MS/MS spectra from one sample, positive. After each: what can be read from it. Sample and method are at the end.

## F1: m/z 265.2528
55.055 23 C4H7+
57.071 27 C4H9+
67.055 31 C5H7+ (C13H26O lost)
69.071 91 C5H9+ (C13H24O lost)
71.050 6 C4H7O+ (C14H26 lost)
71.086 22 C5H11+ (C13H22O lost)
79.055 8 C6H7+ (C12H26O lost)
81.071 67 C6H9+ (C12H24O lost)
83.086 100 C6H11+ (C12H22O lost)
84.089 6
85.065 6 C5H9O+ (C13H24 lost)
85.102 14 C6H13+ (C12H20O lost)
93.070 20 C7H9+ (C11H24O lost)
95.086 80 C7H11+ (C11H22O lost)
97.065 11 C6H9O+ (C12H24 lost)
97.102 90 C7H13+ (C11H20O lost)
98.105 7
99.081 7 C6H11O+ (C12H22 lost)
107.086 24 C8H11+ (C10H22O lost)
109.102 50 C8H13+ (C10H20O lost)
111.081 14 C7H11O+ (C11H22 lost)
111.117 37 C8H15+ (C10H18O lost)
121.102 50 C9H13+ (C9H20O lost)
123.117 19 C9H15+ (C9H18O lost)
125.096 7 C8H13O+ (C10H20 lost)
135.117 57 C10H15+ (C8H18O lost)
136.120 6
137.132 8 C10H17+ (C8H16O lost)
139.112 6 C9H15O+ (C9H18 lost)
149.133 34 C11H17+ (C7H16O lost)
151.148 9 C11H19+ (C7H14O lost)
163.148 11 C12H19+ (C6H14O lost)
165.164 8 C12H21+ (C6H12O lost)
177.164 6 C13H21+ (C5H12O lost)
247.242 28 C18H31+ (H2O lost)
265.252 42 precursor
-> Ion formula C18H33O+; adduct and structure open. Likely class: Fatty Acyls. RT = 1200 s

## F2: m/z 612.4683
59.050 14 C3H7O+
103.076 13 C5H11O2+
255.232 100 C16H31O2+
256.235 18
-> Ion C31H66NO10+, likely [M+NH4]+ of C31H62O10; structure open. Likely class: Fatty Acyls. RT = 1193 s.
Ranked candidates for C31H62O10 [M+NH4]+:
- CCCCCCCCCCCCCC(=O)OCCOCCOCCOCCOCCOCCOCCOCCOC (in silico), p=0.20
- other, p=0.80

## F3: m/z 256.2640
57.071 6 C4H9+ (C12H25NO lost)
69.071 1 C5H9+ (C11H25NO lost)
71.050 1 C4H7O+ (C12H27N lost)
71.086 4 C5H11+ (C11H23NO lost)
74.061 4 C3H8NO+ (C13H26 lost)
81.070 1 C6H9+ (C10H25NO lost)
83.086 2 C6H11+ (C10H23NO lost)
85.102 2 C6H13+ (C10H21NO lost)
86.061 1 C4H8NO+ (C12H26 lost)
88.076 16 C4H10NO+ (C12H24 lost)
89.079 1
97.102 1 C7H13+ (C9H21NO lost)
100.076 1 C5H10NO+ (C11H24 lost)
102.092 10 C5H12NO+ (C11H22 lost)
103.095 1
116.107 4 C6H14NO+ (C10H20 lost)
130.123 1 C7H16NO+ (C9H18 lost)
144.138 1 C8H18NO+ (C8H16 lost)
158.154 1 C9H20NO+ (C7H14 lost)
172.169 1
186.185 1 C11H24NO+ (C5H10 lost)
256.263 100 precursor
-> Neutral formula C16H33NO ([M+H]+); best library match Palmitamide, SMILES CCCCCCCCCCCCCCCC(N)=O. In shorthand, FA 16:0 amide. Chain, branch and double-bond positions are not determined. (Lipids and lipid-like molecules > Fatty Acyls). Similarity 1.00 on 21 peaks. RT = 1185 s

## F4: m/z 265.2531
55.055 23 C4H7+
57.071 30 C4H9+
67.055 36 C5H7+ (C13H26O lost)
69.071 95 C5H9+ (C13H24O lost)
71.050 8 C4H7O+ (C14H26 lost)
71.086 24 C5H11+ (C13H22O lost)
79.055 8 C6H7+ (C12H26O lost)
81.071 72 C6H9+ (C12H24O lost)
83.086 100 C6H11+ (C12H22O lost)
84.089 8
85.066 9 C5H9O+ (C13H24 lost)
85.102 14 C6H13+ (C12H20O lost)
93.071 22 C7H9+ (C11H24O lost)
95.086 86 C7H11+ (C11H22O lost)
96.089 7
97.066 11 C6H9O+ (C12H24 lost)
97.102 96 C7H13+ (C11H20O lost)
98.105 8
99.081 7 C6H11O+ (C12H22 lost)
107.086 24 C8H11+ (C10H22O lost)
109.102 53 C8H13+ (C10H20O lost)
111.081 17 C7H11O+ (C11H22 lost)
111.117 41 C8H15+ (C10H18O lost)
121.102 51 C9H13+ (C9H20O lost)
123.117 19 C9H15+ (C9H18O lost)
125.133 6 C9H17+ (C9H16O lost)
135.117 52 C10H15+ (C8H18O lost)
136.120 7
137.133 8 C10H17+ (C8H16O lost)
149.133 32 C11H17+ (C7H16O lost)
151.148 10 C11H19+ (C7H14O lost)
163.148 14 C12H19+ (C6H14O lost)
165.164 9 C12H21+ (C6H12O lost)
247.242 32 C18H31+ (H2O lost)
248.246 7
265.253 46 precursor
-> Ion formula C18H33O+; adduct and structure open. Likely class: Fatty Acyls. RT = 1213 s

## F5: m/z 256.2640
57.071 5 C4H9+ (C12H25NO lost)
69.071 1 C5H9+ (C11H25NO lost)
71.086 3 C5H11+ (C11H23NO lost)
74.061 3 C3H8NO+ (C13H26 lost)
83.086 1 C6H11+ (C10H23NO lost)
85.102 1 C6H13+ (C10H21NO lost)
88.076 15 C4H10NO+ (C12H24 lost)
89.079 1
97.102 1 C7H13+ (C9H21NO lost)
100.076 1 C5H10NO+ (C11H24 lost)
102.092 8 C5H12NO+ (C11H22 lost)
116.107 3 C6H14NO+ (C10H20 lost)
130.123 1 C7H16NO+ (C9H18 lost)
144.138 1 C8H18NO+ (C8H16 lost)
172.169 1
256.263 100 precursor
-> Neutral formula C16H33NO ([M+H]+); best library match Palmitamide, SMILES CCCCCCCCCCCCCCCC(N)=O. Chain isomers are possible. (Lipids and lipid-like molecules > Fatty Acyls). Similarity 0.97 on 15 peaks. RT = 1185 s

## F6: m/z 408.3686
74.097 4
89.060 100
90.064 4
107.071 11 C4H11O3+
130.087 3
133.086 42
134.089 3
151.097 7 C6H15O4+
177.112 4
195.123 19 C8H19O5+
-> Ion C22H50NO5+, likely [M+NH4]+ of C22H46O5; structure open. Likely class: Organooxygen compounds. RT = 1203 s.
Ranked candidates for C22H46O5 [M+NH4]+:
- 2-[2-[2-(2-tetradecoxyethoxy)ethoxy]ethoxy]ethanol, CCCCCCCCCCCCCCOCCOCCOCCOCCO, p=0.51
- other, p=0.49

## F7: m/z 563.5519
55.055 18 C4H7+
57.071 42 C4H9+
67.055 19 C5H7+
69.071 76 C5H9+
71.086 38 C5H11+
81.071 52 C6H9+
83.086 97 C6H11+
85.102 24 C6H13+
86.061 16 C4H8NO+
93.071 16 C7H9+
95.086 60 C7H11+
97.065 27 C6H9O+
97.102 100 C7H13+
100.076 36 C5H10NO+
107.086 22 C8H11+
109.102 43 C8H13+
111.081 30 C7H11O+
111.117 51 C8H15+
114.092 43 C6H12NO+
121.101 43 C9H13+
123.117 21 C9H15+
125.096 25 C8H13O+
125.133 14 C9H17+
128.107 25 C7H14NO+
135.117 53 C10H15+
139.112 17 C9H15O+
142.123 12 C8H16NO+
149.133 41 C11H17+
153.127 11 C10H17O+
163.148 23 C12H19+
177.164 14 C13H21+
191.180 11 C14H23+
247.242 47 C18H31+
248.245 10
265.252 30
282.279 42 C18H36NO+
-> Ion formula C36H71N2O2+; adduct and structure open. Likely class: Fatty Acyls. RT = 1186 s

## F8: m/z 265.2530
55.055 24 C4H7+
57.071 27 C4H9+
59.061 6
67.055 32 C5H7+ (C13H26O lost)
69.071 93 C5H9+ (C13H24O lost)
71.050 7 C4H7O+ (C14H26 lost)
71.086 20 C5H11+ (C13H22O lost)
79.055 8 C6H7+ (C12H26O lost)
81.071 66 C6H9+ (C12H24O lost)
83.086 100 C6H11+ (C12H22O lost)
85.065 8 C5H9O+ (C13H24 lost)
85.102 12 C6H13+ (C12H20O lost)
93.071 19 C7H9+ (C11H24O lost)
95.086 83 C7H11+ (C11H22O lost)
96.089 6
97.065 12 C6H9O+ (C12H24 lost)
97.102 90 C7H13+ (C11H20O lost)
98.105 8
99.081 7 C6H11O+ (C12H22 lost)
107.086 19 C8H11+ (C10H22O lost)
109.102 47 C8H13+ (C10H20O lost)
111.081 18 C7H11O+ (C11H22 lost)
111.117 39 C8H15+ (C10H18O lost)
121.102 50 C9H13+ (C9H20O lost)
123.117 21 C9H15+ (C9H18O lost)
124.087 8
125.097 8 C8H13O+ (C10H20 lost)
135.117 57 C10H15+ (C8H18O lost)
137.133 9 C10H17+ (C8H16O lost)
149.133 30 C11H17+ (C7H16O lost)
151.148 9 C11H19+ (C7H14O lost)
163.148 12 C12H19+ (C6H14O lost)
165.114 7
165.164 7 C12H21+ (C6H12O lost)
247.242 31 C18H31+ (H2O lost)
265.252 43 precursor
-> Ion formula C18H33O+; adduct and structure open. Likely class: Fatty Acyls. RT = 1224 s

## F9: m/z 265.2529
55.055 26 C4H7+
57.071 31 C4H9+
67.055 32 C5H7+ (C13H26O lost)
69.071 88 C5H9+ (C13H24O lost)
71.050 8 C4H7O+ (C14H26 lost)
71.086 20 C5H11+ (C13H22O lost)
79.055 9 C6H7+ (C12H26O lost)
81.071 65 C6H9+ (C12H24O lost)
83.086 100 C6H11+ (C12H22O lost)
84.089 6
85.065 7 C5H9O+ (C13H24 lost)
85.102 13 C6H13+ (C12H20O lost)
90.977 27
93.070 21 C7H9+ (C11H24O lost)
95.086 76 C7H11+ (C11H22O lost)
97.065 12 C6H9O+ (C12H24 lost)
97.102 87 C7H13+ (C11H20O lost)
98.105 7
99.081 6 C6H11O+ (C12H22 lost)
107.086 20 C8H11+ (C10H22O lost)
109.102 47 C8H13+ (C10H20O lost)
111.081 14 C7H11O+ (C11H22 lost)
111.117 37 C8H15+ (C10H18O lost)
121.101 49 C9H13+ (C9H20O lost)
123.117 18 C9H15+ (C9H18O lost)
125.096 8 C8H13O+ (C10H20 lost)
135.117 53 C10H15+ (C8H18O lost)
136.120 6
137.133 9 C10H17+ (C8H16O lost)
149.133 30 C11H17+ (C7H16O lost)
151.148 7 C11H19+ (C7H14O lost)
163.148 13 C12H19+ (C6H14O lost)
165.164 8 C12H21+ (C6H12O lost)
247.242 29 C18H31+ (H2O lost)
248.245 7
265.252 41 precursor
-> Ion formula C18H33O+; adduct and structure open. Likely class: Fatty Acyls. RT = 1214 s

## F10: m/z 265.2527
55.055 28 C4H7+
57.071 28 C4H9+
67.055 37 C5H7+ (C13H26O lost)
69.071 97 C5H9+ (C13H24O lost)
71.050 9 C4H7O+ (C14H26 lost)
71.086 21 C5H11+ (C13H22O lost)
79.055 8 C6H7+ (C12H26O lost)
81.071 72 C6H9+ (C12H24O lost)
83.086 100 C6H11+ (C12H22O lost)
84.090 8
85.065 9 C5H9O+ (C13H24 lost)
85.102 14 C6H13+ (C12H20O lost)
90.977 22
93.071 23 C7H9+ (C11H24O lost)
95.086 89 C7H11+ (C11H22O lost)
96.089 8
97.065 13 C6H9O+ (C12H24 lost)
97.102 92 C7H13+ (C11H20O lost)
98.105 8
99.081 8 C6H11O+ (C12H22 lost)
107.086 21 C8H11+ (C10H22O lost)
109.102 52 C8H13+ (C10H20O lost)
111.081 17 C7H11O+ (C11H22 lost)
111.117 38 C8H15+ (C10H18O lost)
121.102 56 C9H13+ (C9H20O lost)
123.117 18 C9H15+ (C9H18O lost)
125.096 7 C8H13O+ (C10H20 lost)
135.117 57 C10H15+ (C8H18O lost)
136.120 7
149.133 33 C11H17+ (C7H16O lost)
151.148 10 C11H19+ (C7H14O lost)
163.148 14 C12H19+ (C6H14O lost)
165.164 7 C12H21+ (C6H12O lost)
247.242 31 C18H31+ (H2O lost)
248.244 8
265.252 41 precursor
-> Ion formula C18H33O+; adduct and structure open. Likely class: Fatty Acyls. RT = 1190 s

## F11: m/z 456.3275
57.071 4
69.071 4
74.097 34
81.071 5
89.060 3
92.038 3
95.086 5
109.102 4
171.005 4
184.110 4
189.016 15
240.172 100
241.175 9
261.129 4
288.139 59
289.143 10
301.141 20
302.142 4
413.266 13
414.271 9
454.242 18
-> Not annotated. RT = 1185 s

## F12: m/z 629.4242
57.071 1 C4H9+
59.050 2 C3H7O+
71.086 2 C5H11+
85.102 1 C6H13+
89.060 11 C4H9O2+
133.086 2
149.024 1 C8H5O3+
151.097 3 C6H15O4+
227.201 1 C14H27O2+
457.276 1
485.311 2 C24H46NaO8+ (C8H16O2 lost)
629.423 100 precursor
-> Ion C32H62NaO10+, likely [M+Na]+ of C32H62O10; structure open. Likely class: Fatty Acyls. Another ion of the same compound would help confirm this. RT = 1217 s

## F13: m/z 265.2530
55.055 30 C4H7+
57.071 33 C4H9+
67.055 32 C5H7+ (C13H26O lost)
69.071 96 C5H9+ (C13H24O lost)
71.050 6 C4H7O+ (C14H26 lost)
71.086 21 C5H11+ (C13H22O lost)
79.055 6 C6H7+ (C12H26O lost)
81.071 73 C6H9+ (C12H24O lost)
83.086 100 C6H11+ (C12H22O lost)
84.090 5
85.065 10 C5H9O+ (C13H24 lost)
85.102 16 C6H13+ (C12H20O lost)
93.071 19 C7H9+ (C11H24O lost)
95.086 88 C7H11+ (C11H22O lost)
97.066 11 C6H9O+ (C12H24 lost)
97.102 90 C7H13+ (C11H20O lost)
98.105 10
98.985 5
99.081 11 C6H11O+ (C12H22 lost)
107.086 17 C8H11+ (C10H22O lost)
109.102 60 C8H13+ (C10H20O lost)
111.081 12 C7H11O+ (C11H22 lost)
111.117 37 C8H15+ (C10H18O lost)
121.102 45 C9H13+ (C9H20O lost)
123.117 19 C9H15+ (C9H18O lost)
124.087 5
135.117 54 C10H15+ (C8H18O lost)
137.132 13 C10H17+ (C8H16O lost)
149.133 26 C11H17+ (C7H16O lost)
163.149 12 C12H19+ (C6H14O lost)
165.164 5 C12H21+ (C6H12O lost)
219.175 11
222.146 15
247.242 25 C18H31+ (H2O lost)
263.183 18
265.253 47 precursor
-> Ion formula C18H33O+; adduct and structure open. Likely class: Fatty Acyls. RT = 1206 s

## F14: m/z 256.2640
57.071 4 C4H9+ (C12H25NO lost)
69.071 1 C5H9+ (C11H25NO lost)
71.086 2 C5H11+ (C11H23NO lost)
74.061 3 C3H8NO+ (C13H26 lost)
83.086 1 C6H11+ (C10H23NO lost)
85.102 1 C6H13+ (C10H21NO lost)
86.061 1 C4H8NO+ (C12H26 lost)
88.076 14 C4H10NO+ (C12H24 lost)
89.080 1
97.102 1 C7H13+ (C9H21NO lost)
100.076 1 C5H10NO+ (C11H24 lost)
102.092 8 C5H12NO+ (C11H22 lost)
103.095 1
116.107 3 C6H14NO+ (C10H20 lost)
130.123 1 C7H16NO+ (C9H18 lost)
144.138 1 C8H18NO+ (C8H16 lost)
158.154 1 C9H20NO+ (C7H14 lost)
256.263 100 precursor
-> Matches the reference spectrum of Palmitamide. Formula C16H33NO, ion [M+H]+, structure C(CCCC)CCCCCCCCCCC(N)=O. Branching and double-bond position are not determined by this spectrum. (Fatty Acyls). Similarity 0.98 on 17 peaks. RT = 1183 s

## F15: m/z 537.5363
57.071 5 C4H9+
69.071 7 C5H9+
71.086 4
81.070 4
83.086 9 C6H11+
95.086 5 C7H11+
97.102 8 C7H13+
100.076 4
109.102 4
111.117 6 C8H15+
114.092 3
121.102 4 C9H13+
135.117 5 C10H15+
149.132 4
247.242 4
256.263 100 C16H34NO+
257.267 19
282.279 11
496.295 5
-> Ion formula C34H69N2O2+; adduct and structure open. Likely class: Fatty Acyls. RT = 1191 s

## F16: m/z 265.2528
55.055 24 C4H7+
57.071 26 C4H9+
67.055 33 C5H7+ (C13H26O lost)
69.071 89 C5H9+ (C13H24O lost)
71.050 7 C4H7O+ (C14H26 lost)
71.086 19 C5H11+ (C13H22O lost)
79.055 8 C6H7+ (C12H26O lost)
81.071 70 C6H9+ (C12H24O lost)
83.086 100 C6H11+ (C12H22O lost)
85.065 8 C5H9O+ (C13H24 lost)
85.102 12 C6H13+ (C12H20O lost)
93.070 19 C7H9+ (C11H24O lost)
95.086 78 C7H11+ (C11H22O lost)
96.089 7
97.065 10 C6H9O+ (C12H24 lost)
97.102 85 C7H13+ (C11H20O lost)
98.105 7
99.081 8 C6H11O+ (C12H22 lost)
107.086 21 C8H11+ (C10H22O lost)
109.102 49 C8H13+ (C10H20O lost)
111.081 16 C7H11O+ (C11H22 lost)
111.117 37 C8H15+ (C10H18O lost)
121.102 47 C9H13+ (C9H20O lost)
123.117 19 C9H15+ (C9H18O lost)
125.097 8 C8H13O+ (C10H20 lost)
125.133 6 C9H17+ (C9H16O lost)
135.117 52 C10H15+ (C8H18O lost)
136.120 6
137.133 10 C10H17+ (C8H16O lost)
149.133 27 C11H17+ (C7H16O lost)
151.148 8 C11H19+ (C7H14O lost)
163.148 13 C12H19+ (C6H14O lost)
165.164 6 C12H21+ (C6H12O lost)
247.242 30 C18H31+ (H2O lost)
248.245 7
265.252 44 precursor
-> Ion formula C18H33O+; adduct and structure open. Likely class: Fatty Acyls. RT = 1218 s

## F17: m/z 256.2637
57.071 4 C4H9+ (C12H25NO lost)
69.071 1 C5H9+ (C11H25NO lost)
71.086 2 C5H11+ (C11H23NO lost)
74.061 3 C3H8NO+ (C13H26 lost)
81.070 1 C6H9+ (C10H25NO lost)
83.086 1 C6H11+ (C10H23NO lost)
85.102 1 C6H13+ (C10H21NO lost)
88.076 14 C4H10NO+ (C12H24 lost)
89.080 1
95.086 1
97.102 1 C7H13+ (C9H21NO lost)
100.076 1 C5H10NO+ (C11H24 lost)
102.092 8 C5H12NO+ (C11H22 lost)
103.095 1
116.107 3 C6H14NO+ (C10H20 lost)
130.123 1 C7H16NO+ (C9H18 lost)
158.154 1 C9H20NO+ (C7H14 lost)
256.263 100 precursor
-> [M+H]+, C16H33NO, C(CCCCCCCCCC)CCCCC(N)=O, Palmitamide [level 2] Branching and double-bond position are not determined by this spectrum. Class: Fatty Acyls. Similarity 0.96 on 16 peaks. May be an in-source fragment of F15. RT = 1189 s

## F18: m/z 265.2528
55.055 25 C4H7+
57.071 26 C4H9+
67.055 35 C5H7+ (C13H26O lost)
69.071 96 C5H9+ (C13H24O lost)
71.050 8 C4H7O+ (C14H26 lost)
71.086 23 C5H11+ (C13H22O lost)
79.055 8 C6H7+ (C12H26O lost)
81.071 71 C6H9+ (C12H24O lost)
83.086 100 C6H11+ (C12H22O lost)
84.089 8
85.065 9 C5H9O+ (C13H24 lost)
85.102 13 C6H13+ (C12H20O lost)
93.070 23 C7H9+ (C11H24O lost)
95.086 84 C7H11+ (C11H22O lost)
96.089 7
97.065 12 C6H9O+ (C12H24 lost)
97.102 94 C7H13+ (C11H20O lost)
98.105 8
99.081 8 C6H11O+ (C12H22 lost)
107.086 20 C8H11+ (C10H22O lost)
109.102 50 C8H13+ (C10H20O lost)
111.081 18 C7H11O+ (C11H22 lost)
111.117 40 C8H15+ (C10H18O lost)
121.101 51 C9H13+ (C9H20O lost)
123.117 21 C9H15+ (C9H18O lost)
125.096 8 C8H13O+ (C10H20 lost)
135.117 60 C10H15+ (C8H18O lost)
137.133 10 C10H17+ (C8H16O lost)
149.133 34 C11H17+ (C7H16O lost)
151.148 8 C11H19+ (C7H14O lost)
163.148 14 C12H19+ (C6H14O lost)
165.164 7 C12H21+ (C6H12O lost)
177.164 7 C13H21+ (C5H12O lost)
247.242 30 C18H31+ (H2O lost)
248.245 7
265.252 45 precursor
-> Ion formula C18H33O+; adduct and structure open. Likely class: Fatty Acyls. RT = 1193 s

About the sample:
Source: Theonella swinhoei
MS platform: Q Exactive
Run details: strain: yellow chemotype
Title: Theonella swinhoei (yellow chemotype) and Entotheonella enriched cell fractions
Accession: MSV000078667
